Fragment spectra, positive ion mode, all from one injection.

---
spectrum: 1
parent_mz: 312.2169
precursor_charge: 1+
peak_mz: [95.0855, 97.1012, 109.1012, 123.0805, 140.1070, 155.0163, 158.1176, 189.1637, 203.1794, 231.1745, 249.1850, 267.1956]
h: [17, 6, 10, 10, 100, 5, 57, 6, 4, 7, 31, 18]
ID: Composition C17H30NO4+; not identified further. Retention 499 s.
Peak formulas, by exact mass: 267.1956 = C16H27O3+ (CH3NO lost); 249.1850 = C16H25O2+ (CH5NO2 lost); 231.1745 = C16H23O+ (CH7NO3 lost); 203.1794 = C15H23+ (C2H7NO4 lost); 189.1637 = C14H21+ (C3H9NO4 lost); 158.1176 = C8H16NO2+ (C9H14O2 lost); 140.1070 = C8H14NO+ (C9H16O3 lost); 123.0805 = C8H11O+ (C9H19NO3 lost); 109.1012 = C8H13+; 97.1012 = C7H13+; 95.0855 = C7H11+

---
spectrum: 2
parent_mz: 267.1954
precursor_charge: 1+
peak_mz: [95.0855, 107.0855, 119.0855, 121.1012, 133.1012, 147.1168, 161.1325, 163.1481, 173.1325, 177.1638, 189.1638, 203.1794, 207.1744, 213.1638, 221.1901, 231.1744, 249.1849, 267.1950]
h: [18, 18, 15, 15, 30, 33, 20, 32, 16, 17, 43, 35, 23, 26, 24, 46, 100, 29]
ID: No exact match. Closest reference: 12,15-dihydroxy-7-methyl-8-oxabicyclo[11.3.0]hexadeca-2,10-dien-9-one, CC1CCCC=CC2CC(O)CC2C(O)C=CC(=O)O1 ([M+H-H2O]+ 263.1642), shifted by +4.0313 (+H4). Ion formula C16H27O3+. Reads as four more hydrogens. The link is tentative. Co-elutes with scan 1, which gives this ion as a fragment: possibly formed in the source. Retention 500 s.
Peak formulas, by exact mass: 267.1950 = C16H27O3+ precursor; 249.1849 = C16H25O2+ (H2O lost); 231.1744 = C16H23O+ (2 H2O lost); 221.1901 = C15H25O+ (CH2O2 lost); 213.1638 = C16H21+ (3 H2O lost); 207.1744 = C14H23O+ (C2H4O2 lost); 203.1794 = C15H23+ (CH2O2 + H2O lost); 189.1638 = C14H21+ (C2H6O3 lost); 177.1638 = C13H21+ (C3H6O3 lost); 173.1325 = C13H17+ (C3H10O3 lost); 163.1481 = C12H19+ (C4H8O3 lost); 161.1325 = C12H17+ (C4H10O3 lost); 147.1168 = C11H15+ (C5H12O3 lost); 133.1012 = C10H13+ (C6H14O3 lost); 121.1012 = C9H13+ (C7H14O3 lost); 119.0855 = C9H11+ (C7H16O3 lost); 107.0855 = C8H11+ (C8H16O3 lost); 95.0855 = C7H11+ (C9H16O3 lost)

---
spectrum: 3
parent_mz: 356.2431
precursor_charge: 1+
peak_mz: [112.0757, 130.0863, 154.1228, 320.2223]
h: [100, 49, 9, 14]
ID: Likely formula C19H33NO5 ([M+H]+, ion C19H34NO5+). Retention 500 s.
Peak formulas, by exact mass: 320.2223 = C19H30NO3+ (2 H2O lost); 154.1228 = C9H16NO+; 130.0863 = C6H12NO2+; 112.0757 = C6H10NO+

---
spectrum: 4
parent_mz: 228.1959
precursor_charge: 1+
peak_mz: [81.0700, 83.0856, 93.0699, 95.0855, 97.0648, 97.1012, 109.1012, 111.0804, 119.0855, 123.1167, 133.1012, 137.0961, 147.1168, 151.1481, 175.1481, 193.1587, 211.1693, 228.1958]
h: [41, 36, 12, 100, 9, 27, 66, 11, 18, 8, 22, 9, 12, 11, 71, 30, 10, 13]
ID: Composition C13H26NO2+; not identified further. Likely class: Fatty Acyls. Retention 502 s.
Peak formulas, by exact mass: 228.1958 = C13H26NO2+ precursor; 211.1693 = C13H23O2+ (NH3 lost); 193.1587 = C13H21O+ (H2O + NH3 lost); 175.1481 = C13H19+ (2 H2O + NH3 lost); 151.1481 = C11H19+ (C2H7NO2 lost); 147.1168 = C11H15+ (C2H11NO2 lost); 133.1012 = C10H13+ (C3H13NO2 lost); 123.1167 = C9H15+ (C4H11NO2 lost); 119.0855 = C9H11+ (C4H15NO2 lost); 111.0804 = C7H11O+ (C6H15NO lost); 109.1012 = C8H13+ (C5H13NO2 lost); 97.1012 = C7H13+ (C6H13NO2 lost); 97.0648 = C6H9O+ (C7H17NO lost); 95.0855 = C7H11+ (C6H15NO2 lost); 93.0699 = C7H9+ (C6H17NO2 lost); 83.0856 = C6H11+ (C7H15NO2 lost); 81.0700 = C6H9+ (C7H17NO2 lost)

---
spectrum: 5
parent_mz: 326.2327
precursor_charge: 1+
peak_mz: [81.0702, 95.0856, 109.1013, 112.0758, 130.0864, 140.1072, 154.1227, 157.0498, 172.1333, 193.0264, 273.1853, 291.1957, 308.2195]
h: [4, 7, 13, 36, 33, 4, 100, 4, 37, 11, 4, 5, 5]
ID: Composition C18H32NO4+; not identified further. Retention 508 s.
Peak formulas, by exact mass: 291.1957 = C18H27O3+ (H2O + NH3 lost); 273.1853 = C18H25O2+ (2 H2O + NH3 lost); 172.1333 = C9H18NO2+ (C9H14O2 lost); 157.0498 = C7H9O4+ (C11H23N lost); 154.1227 = C9H16NO+ (C9H16O3 lost); 140.1072 = C8H14NO+ (C10H18O3 lost); 130.0864 = C6H12NO2+ (C12H20O2 lost); 112.0758 = C6H10NO+; 109.1013 = C8H13+; 95.0856 = C7H11+; 81.0702 = C6H9+

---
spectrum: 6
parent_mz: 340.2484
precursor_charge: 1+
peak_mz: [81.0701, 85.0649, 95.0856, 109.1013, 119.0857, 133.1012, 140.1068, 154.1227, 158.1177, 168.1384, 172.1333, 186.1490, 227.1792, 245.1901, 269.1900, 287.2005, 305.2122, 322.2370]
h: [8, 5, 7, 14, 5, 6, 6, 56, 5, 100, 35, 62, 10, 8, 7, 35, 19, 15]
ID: Composition C19H34NO4+; not identified further. Retention 508 s.
Peak formulas, by exact mass: 322.2370 = C19H32NO3+ (H2O lost); 305.2122 = C19H29O3+ (H2O + NH3 lost); 287.2005 = C19H27O2+ (2 H2O + NH3 lost); 269.1900 = C19H25O+ (H9NO3 lost); 245.1901 = C17H25O+ (C2H9NO3 lost); 227.1792 = C17H23+ (C2H11NO4 lost); 186.1490 = C10H20NO2+ (C9H14O2 lost); 172.1333 = C9H18NO2+ (C10H16O2 lost); 168.1384 = C10H18NO+ (C9H16O3 lost); 158.1177 = C8H16NO2+ (C11H18O2 lost); 154.1227 = C9H16NO+ (C10H18O3 lost); 133.1012 = C10H13+; 119.0857 = C9H11+; 109.1013 = C8H13+; 95.0856 = C7H11+; 85.0649 = C5H9O+; 81.0701 = C6H9+

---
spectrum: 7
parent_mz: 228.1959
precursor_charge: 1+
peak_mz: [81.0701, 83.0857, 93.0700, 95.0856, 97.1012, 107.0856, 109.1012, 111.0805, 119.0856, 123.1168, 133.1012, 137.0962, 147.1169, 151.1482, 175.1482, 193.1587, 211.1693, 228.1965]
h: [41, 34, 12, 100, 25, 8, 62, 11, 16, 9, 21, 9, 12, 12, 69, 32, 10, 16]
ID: Composition C13H26NO2+; not identified further. Likely class: Fatty Acyls. Retention 508 s.
Peak formulas, by exact mass: 228.1965 = C13H26NO2+ precursor; 211.1693 = C13H23O2+ (NH3 lost); 193.1587 = C13H21O+ (H2O + NH3 lost); 175.1482 = C13H19+ (2 H2O + NH3 lost); 151.1482 = C11H19+ (C2H7NO2 lost); 147.1169 = C11H15+ (C2H11NO2 lost); 133.1012 = C10H13+ (C3H13NO2 lost); 123.1168 = C9H15+ (C4H11NO2 lost); 119.0856 = C9H11+ (C4H15NO2 lost); 111.0805 = C7H11O+ (C6H15NO lost); 109.1012 = C8H13+ (C5H13NO2 lost); 107.0856 = C8H11+ (C5H15NO2 lost); 97.1012 = C7H13+ (C6H13NO2 lost); 95.0856 = C7H11+ (C6H15NO2 lost); 93.0700 = C7H9+ (C6H17NO2 lost); 83.0857 = C6H11+ (C7H15NO2 lost); 81.0701 = C6H9+ (C7H17NO2 lost)

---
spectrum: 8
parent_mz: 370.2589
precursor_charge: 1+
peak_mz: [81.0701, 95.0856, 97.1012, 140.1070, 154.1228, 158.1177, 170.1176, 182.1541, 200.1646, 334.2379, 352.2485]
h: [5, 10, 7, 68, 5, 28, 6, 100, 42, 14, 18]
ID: Composition C20H36NO5+; not identified further. Retention 511 s.
Peak formulas, by exact mass: 352.2485 = C20H34NO4+ (H2O lost); 334.2379 = C20H32NO3+ (2 H2O lost); 200.1646 = C11H22NO2+ (C9H14O3 lost); 182.1541 = C11H20NO+ (C9H16O4 lost); 170.1176 = C9H16NO2+; 158.1177 = C8H16NO2+; 154.1228 = C9H16NO+; 140.1070 = C8H14NO+; 97.1012 = C7H13+; 95.0856 = C7H11+; 81.0701 = C6H9+

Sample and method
Source given for the study: environmental samples
Instrument: Q Exactive
Study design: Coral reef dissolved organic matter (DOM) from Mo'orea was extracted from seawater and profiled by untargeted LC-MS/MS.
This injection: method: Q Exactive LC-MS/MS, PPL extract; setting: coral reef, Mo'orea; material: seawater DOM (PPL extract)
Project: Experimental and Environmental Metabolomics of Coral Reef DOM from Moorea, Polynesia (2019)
